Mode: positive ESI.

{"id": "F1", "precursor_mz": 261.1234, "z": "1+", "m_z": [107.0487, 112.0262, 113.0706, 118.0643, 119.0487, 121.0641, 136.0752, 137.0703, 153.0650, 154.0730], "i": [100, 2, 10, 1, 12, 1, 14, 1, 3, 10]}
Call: Tentative: cyclo(tyrosyl-prolyl) (C14H16N2O3, [M+H]+), O=C1NC(Cc2ccc(O)cc2)C(=O)N2CCCC12, or a close isomer. tR 357 s.
Fragment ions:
107.0487: C7H7O+
113.0706: C5H9N2O+
118.0643: C8H8N+
119.0487: C8H7O+
121.0641: C8H9O+
136.0752: C8H10NO+
153.0650: C7H9N2O2+

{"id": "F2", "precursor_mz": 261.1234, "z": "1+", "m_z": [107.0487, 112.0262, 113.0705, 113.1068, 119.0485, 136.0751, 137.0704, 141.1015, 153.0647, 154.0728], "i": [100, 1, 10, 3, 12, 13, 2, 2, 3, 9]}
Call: C14H16N2O3, [M+H]+: cyclo(tyrosyl-prolyl) or an isomer (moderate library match). O=C1NC(Cc2ccc(O)cc2)C(=O)N2CCCC12. tR 352 s.
Fragment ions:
107.0487: C7H7O+
113.0705: C5H9N2O+
119.0485: C8H7O+
136.0751: C8H10NO+
153.0647: C7H9N2O2+

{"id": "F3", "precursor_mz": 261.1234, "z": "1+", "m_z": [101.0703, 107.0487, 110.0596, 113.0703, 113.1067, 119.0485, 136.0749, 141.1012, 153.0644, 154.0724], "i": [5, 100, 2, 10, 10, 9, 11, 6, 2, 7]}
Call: Formula C14H16N2O3, ion [M+H]+. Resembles cyclo(tyrosyl-prolyl) (C1(=O)NC(Cc2ccc(O)cc2)C(=O)N2CCCC12) but not peak for peak; possibly an isomer. tR 338 s.
Fragment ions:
107.0487: C7H7O+
110.0596: C6H8NO+
113.0703: C5H9N2O+
119.0485: C8H7O+
136.0749: C8H10NO+
153.0644: C7H9N2O2+

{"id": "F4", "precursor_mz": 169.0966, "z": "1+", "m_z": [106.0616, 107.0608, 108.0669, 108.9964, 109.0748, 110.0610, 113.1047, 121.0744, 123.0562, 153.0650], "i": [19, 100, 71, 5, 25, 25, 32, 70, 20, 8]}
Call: Ion C8H13N2O2+, likely [M+H]+ of C8H12N2O2; structure open. tR 216 s.
Fragment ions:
107.0608: C6H7N2+
108.0669: C6H8N2+•
109.0748: C6H9N2+
121.0744: C7H9N2+
153.0650: C7H9N2O2+

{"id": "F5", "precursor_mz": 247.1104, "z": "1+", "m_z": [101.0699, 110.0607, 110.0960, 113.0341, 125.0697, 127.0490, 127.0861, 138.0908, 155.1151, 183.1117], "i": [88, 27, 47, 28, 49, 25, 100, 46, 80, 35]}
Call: Ion C10H19N2O3S+, likely [M+H]+ of C10H18N2O3S; structure open. tR 225 s.
Fragment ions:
101.0699: C4H9N2O+
110.0960: C7H12N+
113.0341: C4H5N2O2+
125.0697: C6H9N2O+
127.0490: C5H7N2O2+
127.0861: C6H11N2O+
138.0908: C8H12NO+
183.1117: C9H15N2O2+

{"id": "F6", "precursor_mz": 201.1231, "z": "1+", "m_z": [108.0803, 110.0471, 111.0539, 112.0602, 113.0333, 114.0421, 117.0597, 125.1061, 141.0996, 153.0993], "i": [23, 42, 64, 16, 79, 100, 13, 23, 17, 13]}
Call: Composition C9H17N2O3+; not identified further. tR 248 s.
Fragment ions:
108.0803: C7H10N+
110.0471: C5H6N2O+•
111.0539: C5H7N2O+
113.0333: C4H5N2O2+
125.1061: C7H13N2+

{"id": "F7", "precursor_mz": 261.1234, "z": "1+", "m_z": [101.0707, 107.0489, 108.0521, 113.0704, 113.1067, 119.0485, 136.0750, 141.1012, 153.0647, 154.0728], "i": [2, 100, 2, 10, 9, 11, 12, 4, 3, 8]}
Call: Level 3: C14H16N2O3 | [M+H]+ | cyclo(tyrosyl-prolyl) or isomer | O=C1NC(Cc2ccc(O)cc2)C(=O)N2CCCC12. tR 343 s.
Fragment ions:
107.0489: C7H7O+
113.0704: C5H9N2O+
119.0485: C8H7O+
136.0750: C8H10NO+
153.0647: C7H9N2O2+

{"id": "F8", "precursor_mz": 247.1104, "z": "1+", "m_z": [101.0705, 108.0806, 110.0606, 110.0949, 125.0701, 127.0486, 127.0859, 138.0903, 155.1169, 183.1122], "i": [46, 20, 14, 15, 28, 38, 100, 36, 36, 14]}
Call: Ion C10H19N2O3S+, likely [M+H]+ of C10H18N2O3S; structure open. tR 235 s.
Fragment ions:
101.0705: C4H9N2O+
108.0806: C7H10N+
110.0606: C6H8NO+
110.0949: C7H12N+
125.0701: C6H9N2O+
127.0486: C5H7N2O2+
127.0859: C6H11N2O+
138.0903: C8H12NO+
155.1169: C8H15N2O+
183.1122: C9H15N2O2+

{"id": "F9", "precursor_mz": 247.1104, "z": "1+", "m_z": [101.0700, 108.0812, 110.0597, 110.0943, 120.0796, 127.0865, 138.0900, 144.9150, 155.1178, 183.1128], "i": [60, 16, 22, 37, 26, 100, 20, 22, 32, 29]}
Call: Ion C10H19N2O3S+, likely [M+H]+ of C10H18N2O3S; structure open. Likely class: Carboxylic acids and derivatives. tR 249 s.
Fragment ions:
101.0700: C4H9N2O+
108.0812: C7H10N+
110.0597: C6H8NO+
120.0796: C8H10N+
127.0865: C6H11N2O+
138.0900: C8H12NO+
155.1178: C8H15N2O+
183.1128: C9H15N2O2+

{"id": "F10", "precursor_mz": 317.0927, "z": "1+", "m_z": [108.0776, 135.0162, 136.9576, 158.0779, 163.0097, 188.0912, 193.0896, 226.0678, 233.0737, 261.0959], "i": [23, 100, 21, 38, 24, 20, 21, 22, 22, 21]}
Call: Ion C14H18N2NaO3S+, likely [M+Na]+ of C14H18N2O3S; structure open. This ion alone may not settle the call. tR 373 s.
Fragment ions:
108.0776: C5H11NNa+
135.0162: C4H4N2NaO2+
158.0779: C5H13NNaO3+
163.0097: C5H4N2NaO3+
188.0912: C9H13N2NaO+•
226.0678: C14H12NS+
233.0737: C12H13N2OS+

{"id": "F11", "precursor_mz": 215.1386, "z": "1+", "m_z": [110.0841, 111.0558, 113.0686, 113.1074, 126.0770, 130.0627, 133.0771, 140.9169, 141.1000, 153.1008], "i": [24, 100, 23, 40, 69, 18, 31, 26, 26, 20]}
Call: Ion C10H19N2O3+, likely [M+H]+ of C10H18N2O3; structure open. tR 250 s.
Fragment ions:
111.0558: C5H7N2O+
113.1074: C6H13N2+
153.1008: C8H13N2O+

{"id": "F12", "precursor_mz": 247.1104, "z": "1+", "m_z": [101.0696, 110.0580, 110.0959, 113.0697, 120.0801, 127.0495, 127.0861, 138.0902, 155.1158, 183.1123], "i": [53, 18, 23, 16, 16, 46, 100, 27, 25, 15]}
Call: Ion C10H19N2O3S+, likely [M+H]+ of C10H18N2O3S; structure open. tR 244 s.
Fragment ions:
101.0696: C4H9N2O+
110.0959: C7H12N+
113.0697: C5H9N2O+
120.0801: C8H10N+
127.0495: C5H7N2O2+
127.0861: C6H11N2O+
138.0902: C8H12NO+
183.1123: C9H15N2O2+

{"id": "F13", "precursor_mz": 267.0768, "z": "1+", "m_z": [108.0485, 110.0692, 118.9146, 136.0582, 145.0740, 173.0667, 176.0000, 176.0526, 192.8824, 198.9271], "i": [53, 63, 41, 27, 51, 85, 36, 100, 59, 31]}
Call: Ion C10H16N2NaO3S+, likely [M+Na]+ of C10H16N2O3S; structure open. This ion alone may not settle the call. tR 230 s.
Fragment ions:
145.0740: C7H10N2Na+
173.0667: C8H10N2NaO+
176.0526: C10H10NS+

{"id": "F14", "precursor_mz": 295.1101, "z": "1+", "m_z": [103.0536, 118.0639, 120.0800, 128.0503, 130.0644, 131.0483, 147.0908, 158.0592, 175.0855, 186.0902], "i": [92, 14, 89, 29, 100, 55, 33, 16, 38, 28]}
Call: Ion C14H19N2O3S+, likely [M+H]+ of C14H18N2O3S; structure open. tR 369 s.
Fragment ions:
103.0536: C8H7+
118.0639: C8H8N+
120.0800: C8H10N+
130.0644: C9H8N+
131.0483: C9H7O+
147.0908: C9H11N2+
158.0592: C10H8NO+
175.0855: C10H11N2O+
186.0902: C12H12NO+

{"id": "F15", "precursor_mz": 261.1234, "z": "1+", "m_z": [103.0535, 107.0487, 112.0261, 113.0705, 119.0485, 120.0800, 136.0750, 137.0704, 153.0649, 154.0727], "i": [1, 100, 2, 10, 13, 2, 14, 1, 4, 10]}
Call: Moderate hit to cyclo(tyrosyl-prolyl), O=C1NC(Cc2ccc(O)cc2)C(=O)N2CCCC12; C14H16N2O3 as [M+H]+. The formula is firmer than the structure. tR 362 s.
Fragment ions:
107.0487: C7H7O+
113.0705: C5H9N2O+
119.0485: C8H7O+
136.0750: C8H10NO+
153.0649: C7H9N2O2+
154.0727: C7H10N2O2+•

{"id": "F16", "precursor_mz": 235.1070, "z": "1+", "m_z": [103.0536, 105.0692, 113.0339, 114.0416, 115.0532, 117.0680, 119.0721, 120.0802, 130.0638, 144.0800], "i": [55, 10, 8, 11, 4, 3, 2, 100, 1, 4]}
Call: Ion C12H15N2O3+, likely [M+H]+ of C12H14N2O3; structure open. Likely class: Carboxylic acids and derivatives. tR 340 s.
Fragment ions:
103.0536: C8H7+
105.0692: C8H9+
113.0339: C4H5N2O2+
120.0802: C8H10N+
Chance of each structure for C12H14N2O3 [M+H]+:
CYCLO(-PHE-SER), O=C1NC(Cc2ccccc2)C(=O)NC1CO (0.43)
6-benzyl-3-hydroxy-3-methylpiperazine-2,5-dione, CC1(O)NC(=O)C(Cc2ccccc2)NC1=O (0.06)
NC(CO)C1=NC(Cc2ccccc2)C(=O)O1 (in silico) (0.03)
none of these (0.48)

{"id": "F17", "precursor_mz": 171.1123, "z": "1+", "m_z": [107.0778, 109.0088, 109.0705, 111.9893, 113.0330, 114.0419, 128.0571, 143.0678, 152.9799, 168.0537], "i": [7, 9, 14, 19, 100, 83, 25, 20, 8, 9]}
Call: Ion C8H15N2O2+, likely [M+H]+ of C8H14N2O2; structure open. tR 320 s.
Fragment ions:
113.0330: C4H5N2O2+

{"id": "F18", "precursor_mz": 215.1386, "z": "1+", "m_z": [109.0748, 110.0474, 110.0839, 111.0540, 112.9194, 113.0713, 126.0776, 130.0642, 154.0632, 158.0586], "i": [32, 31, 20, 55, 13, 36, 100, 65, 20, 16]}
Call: Ion C10H19N2O3+, likely [M+H]+ of C10H18N2O3; structure open. tR 272 s.
Fragment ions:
109.0748: C6H9N2+
110.0474: C5H6N2O+•
111.0540: C5H7N2O+
113.0713: C5H9N2O+
130.0642: C9H8N+

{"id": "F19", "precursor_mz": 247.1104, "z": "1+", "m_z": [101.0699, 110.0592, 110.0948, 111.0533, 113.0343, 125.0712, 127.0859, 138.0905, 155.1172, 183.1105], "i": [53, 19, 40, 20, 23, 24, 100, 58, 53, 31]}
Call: Ion C10H19N2O3S+, likely [M+H]+ of C10H18N2O3S; structure open. tR 229 s.
Fragment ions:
101.0699: C4H9N2O+
110.0592: C6H8NO+
110.0948: C7H12N+
113.0343: C4H5N2O2+
125.0712: C6H9N2O+
127.0859: C6H11N2O+
138.0905: C8H12NO+
155.1172: C8H15N2O+
183.1105: C9H15N2O2+

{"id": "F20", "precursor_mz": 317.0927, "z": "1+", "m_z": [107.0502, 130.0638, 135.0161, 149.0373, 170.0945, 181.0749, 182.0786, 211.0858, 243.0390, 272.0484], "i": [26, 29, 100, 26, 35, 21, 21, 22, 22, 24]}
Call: Ion C14H18N2NaO3S+, likely [M+Na]+ of C14H18N2O3S; structure open. This ion alone may not settle the call. tR 368 s.
Fragment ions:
130.0638: C9H8N+
135.0161: C4H4N2NaO2+
170.0945: C12H12N+
182.0786: C7H13NNaO3+

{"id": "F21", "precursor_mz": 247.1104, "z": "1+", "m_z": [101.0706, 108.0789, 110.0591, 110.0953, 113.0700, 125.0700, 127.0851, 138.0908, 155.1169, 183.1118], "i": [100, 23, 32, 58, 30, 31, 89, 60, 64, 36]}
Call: Ion C10H19N2O3S+, likely [M+H]+ of C10H18N2O3S; structure open. tR 240 s.
Fragment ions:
101.0706: C4H9N2O+
110.0591: C6H8NO+
110.0953: C7H12N+
113.0700: C5H9N2O+
125.0700: C6H9N2O+
127.0851: C6H11N2O+
138.0908: C8H12NO+
155.1169: C8H15N2O+
183.1118: C9H15N2O2+

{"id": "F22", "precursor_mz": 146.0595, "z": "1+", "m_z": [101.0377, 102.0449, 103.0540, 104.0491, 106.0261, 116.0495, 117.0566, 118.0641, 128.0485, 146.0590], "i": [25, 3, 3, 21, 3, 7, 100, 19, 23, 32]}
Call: Composition C9H8NO+; not identified further. tR 349 s.
Fragment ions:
101.0377: C8H5+
104.0491: C7H6N+
116.0495: C8H6N+
117.0566: C8H7N+•
118.0641: C8H8N+
128.0485: C9H6N+
146.0590: C9H8NO+ (precursor)

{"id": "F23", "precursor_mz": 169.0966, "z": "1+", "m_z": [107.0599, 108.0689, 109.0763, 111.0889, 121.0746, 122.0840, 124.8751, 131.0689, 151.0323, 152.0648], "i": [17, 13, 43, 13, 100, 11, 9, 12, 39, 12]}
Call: Ion C8H13N2O2+, likely [M+H]+ of C8H12N2O2; structure open. tR 221 s.
Fragment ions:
107.0599: C6H7N2+
109.0763: C6H9N2+
121.0746: C7H9N2+
122.0840: C7H10N2+•

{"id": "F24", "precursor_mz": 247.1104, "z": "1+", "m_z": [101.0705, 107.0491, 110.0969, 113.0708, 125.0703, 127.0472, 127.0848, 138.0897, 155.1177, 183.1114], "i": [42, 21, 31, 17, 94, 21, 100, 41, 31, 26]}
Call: Ion C10H19N2O3S+, likely [M+H]+ of C10H18N2O3S; structure open. tR 217 s.
Fragment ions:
101.0705: C4H9N2O+
107.0491: C7H7O+
110.0969: C7H12N+
113.0708: C5H9N2O+
125.0703: C6H9N2O+
127.0848: C6H11N2O+
138.0897: C8H12NO+
155.1177: C8H15N2O+
183.1114: C9H15N2O2+

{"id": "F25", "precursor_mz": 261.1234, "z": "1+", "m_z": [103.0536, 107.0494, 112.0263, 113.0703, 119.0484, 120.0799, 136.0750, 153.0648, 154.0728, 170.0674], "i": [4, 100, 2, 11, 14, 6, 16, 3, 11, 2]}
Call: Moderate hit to cyclo(tyrosyl-prolyl), O=C1C(Cc2ccc(O)cc2)NC(=O)C2CCCN12; C14H16N2O3 as [M+H]+. The formula is firmer than the structure. tR 367 s.
Fragment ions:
107.0494: C7H7O+
113.0703: C5H9N2O+
119.0484: C8H7O+
136.0750: C8H10NO+
153.0648: C7H9N2O2+
154.0728: C7H10N2O2+•

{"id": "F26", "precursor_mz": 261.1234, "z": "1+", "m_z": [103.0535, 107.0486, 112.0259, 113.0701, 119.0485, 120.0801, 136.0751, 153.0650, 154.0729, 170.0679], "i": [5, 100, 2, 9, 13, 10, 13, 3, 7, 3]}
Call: Level 3: C14H16N2O3 | [M+H]+ | cyclo(tyrosyl-prolyl) or isomer | C1CCN2C(=O)C(Cc3ccc(O)cc3)NC(=O)C12. tR 373 s.
Fragment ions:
107.0486: C7H7O+
113.0701: C5H9N2O+
119.0485: C8H7O+
136.0751: C8H10NO+
153.0650: C7H9N2O2+

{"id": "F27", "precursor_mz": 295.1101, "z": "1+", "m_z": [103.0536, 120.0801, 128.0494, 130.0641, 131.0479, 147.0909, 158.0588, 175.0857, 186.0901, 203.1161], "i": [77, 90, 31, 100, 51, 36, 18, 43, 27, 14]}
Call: Ion C14H19N2O3S+, likely [M+H]+ of C14H18N2O3S; structure open. tR 377 s.
Fragment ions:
103.0536: C8H7+
120.0801: C8H10N+
128.0494: C9H6N+
130.0641: C9H8N+
131.0479: C9H7O+
147.0909: C9H11N2+
158.0588: C10H8NO+
175.0857: C10H11N2O+
186.0901: C12H12NO+
203.1161: C12H15N2O+

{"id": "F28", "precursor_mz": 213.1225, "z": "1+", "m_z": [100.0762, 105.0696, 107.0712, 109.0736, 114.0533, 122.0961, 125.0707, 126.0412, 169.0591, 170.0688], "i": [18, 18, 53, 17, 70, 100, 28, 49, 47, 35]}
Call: Ion C10H17N2O3+, likely [M+H]+ of C10H16N2O3; structure open. Likely class: Carboxylic acids and derivatives. tR 296 s.
Fragment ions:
100.0762: C5H10NO+
105.0696: C8H9+
107.0712: C7H9N+•
114.0533: C5H8NO2+
122.0961: C8H12N+
125.0707: C6H9N2O+
126.0412: C5H6N2O2+•
169.0591: C7H9N2O3+
170.0688: C7H10N2O3+•

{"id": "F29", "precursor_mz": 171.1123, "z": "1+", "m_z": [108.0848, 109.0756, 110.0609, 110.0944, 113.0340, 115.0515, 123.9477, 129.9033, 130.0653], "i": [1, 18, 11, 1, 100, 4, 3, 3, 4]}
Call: Ion C8H15N2O2+, likely [M+H]+ of C8H14N2O2; structure open. tR 314 s.
Fragment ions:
109.0756: C6H9N2+
113.0340: C4H5N2O2+
Chance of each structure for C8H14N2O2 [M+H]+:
3-methoxy-5-propan-2-yl-2,5-dihydro-1H-pyrazin-6-one, COC1=NC(C(C)C)C(=O)NC1 (0.10)
2-methyl-5-propan-2-yl-2,5-dihydropyrazine-3,6-diol, CC1N=C(O)C(C(C)C)N=C1O (0.09)
none of these (0.81)

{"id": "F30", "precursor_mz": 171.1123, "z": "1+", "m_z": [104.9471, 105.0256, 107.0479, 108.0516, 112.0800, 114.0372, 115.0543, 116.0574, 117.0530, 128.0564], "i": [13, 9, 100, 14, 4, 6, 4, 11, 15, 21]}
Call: Ion C8H15N2O2+, likely [M+H]+ of C8H14N2O2; structure open. tR 346 s.
Fragment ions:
107.0479: C7H7O+

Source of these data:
Organism listed for the study: Environmental
Instrument: Agilent 6545 LC/Q-TOF
Study design: Ex vivo communities derived from human microbiome samples were incubated with a range of drugs to study microbial drug metabolism. Runs cover drug incubations in several donor communities and in GAM medium with each drug.
Sample: medium: GAM medium; treatment: CortisoneAcetate
Dataset: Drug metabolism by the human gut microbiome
